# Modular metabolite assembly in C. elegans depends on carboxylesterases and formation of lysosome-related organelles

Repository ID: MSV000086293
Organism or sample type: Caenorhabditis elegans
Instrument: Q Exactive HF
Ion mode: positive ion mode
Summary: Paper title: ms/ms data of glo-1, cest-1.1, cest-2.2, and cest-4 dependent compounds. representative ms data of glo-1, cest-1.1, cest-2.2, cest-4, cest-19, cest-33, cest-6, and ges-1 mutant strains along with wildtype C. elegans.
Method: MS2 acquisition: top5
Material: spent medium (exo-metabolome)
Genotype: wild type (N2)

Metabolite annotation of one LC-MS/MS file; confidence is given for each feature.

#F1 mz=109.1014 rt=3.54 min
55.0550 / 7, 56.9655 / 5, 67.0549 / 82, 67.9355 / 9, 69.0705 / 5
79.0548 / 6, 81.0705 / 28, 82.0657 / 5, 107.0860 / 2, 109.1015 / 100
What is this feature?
Ion formula C8H13+; adduct and structure open. Estimated probability 1.00.
Annotated peaks: 55.0550 C4H7+ (C4H6 lost) | 67.0549 C5H7+ (C3H6 lost) | 69.0705 C5H9+ (C3H4 lost) | 79.0548 C6H7+ (C2H6 lost) | 81.0705 C6H9+ (C2H4 lost) | 109.1015 precursor

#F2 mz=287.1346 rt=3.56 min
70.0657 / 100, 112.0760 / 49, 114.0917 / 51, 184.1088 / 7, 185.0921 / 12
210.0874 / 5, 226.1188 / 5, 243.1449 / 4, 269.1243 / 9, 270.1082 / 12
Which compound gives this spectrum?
Ion formula C11H19N4O5+; adduct and structure open. Estimated probability 0.99.
Annotated peaks: 70.0657 C4H8N+ | 112.0760 C6H10NO+ | 114.0917 C6H12NO+ | 184.1088 C8H14N3O2+ | 185.0921 C8H13N2O3+ | 210.0874 C9H12N3O3+ (C2H7NO2 lost) | 226.1188 C10H16N3O3+ (CH3NO2 lost) | 269.1243 C11H17N4O4+ (H2O lost)

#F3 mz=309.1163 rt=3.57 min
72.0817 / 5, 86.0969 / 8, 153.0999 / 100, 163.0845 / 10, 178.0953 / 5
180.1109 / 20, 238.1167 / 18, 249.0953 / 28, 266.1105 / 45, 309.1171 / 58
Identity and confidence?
Ion formula C11H18N4NaO5+; adduct and structure open. Another ion of the same compound would help confirm this. Estimated probability 0.97.
Annotated peaks: 72.0817 C4H10N+ | 86.0969 C5H12N+ | 153.0999 C6H14N2NaO+ | 163.0845 C7H12N2NaO+ | 178.0953 C7H13N3NaO+ | 180.1109 C7H15N3NaO+ | 238.1167 C9H17N3NaO3+ (C2HNO2 lost) | 309.1171 precursor

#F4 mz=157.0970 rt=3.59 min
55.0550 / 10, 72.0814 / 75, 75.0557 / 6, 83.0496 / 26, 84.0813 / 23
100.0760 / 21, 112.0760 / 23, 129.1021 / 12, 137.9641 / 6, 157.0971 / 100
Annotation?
Ion formula C7H13N2O2+; adduct and structure open. Estimated probability 1.00.
Annotated peaks: 55.0550 C4H7+ | 72.0814 C4H10N+ (C3H3NO2 lost) | 75.0557 C2H7N2O+ (C5H6O lost) | 83.0496 C5H7O+ (C2H6N2O lost) | 84.0813 C5H10N+ (C2H3NO2 lost) | 100.0760 C5H10NO+ (C2H3NO lost) | 112.0760 C6H10NO+ (CH3NO lost) | 129.1021 C6H13N2O+ (CO lost) | 157.0971 precursor

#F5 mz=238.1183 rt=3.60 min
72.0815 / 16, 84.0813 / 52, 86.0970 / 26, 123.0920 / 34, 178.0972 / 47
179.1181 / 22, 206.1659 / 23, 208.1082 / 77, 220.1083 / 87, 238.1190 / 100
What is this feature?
Tentative composition C11H16N3O3+. Estimated probability 0.88.
Annotated peaks: 72.0815 C4H10N+ | 84.0813 C5H10N+ | 86.0970 C5H12N+ | 123.0920 C7H11N2+ | 178.0972 C9H12N3O+ (C2H4O2 lost) | 179.1181 C10H15N2O+ (CHNO2 lost) | 208.1082 C10H14N3O2+ (CH2O lost) | 220.1083 C11H14N3O2+ (H2O lost) | 238.1190 precursor
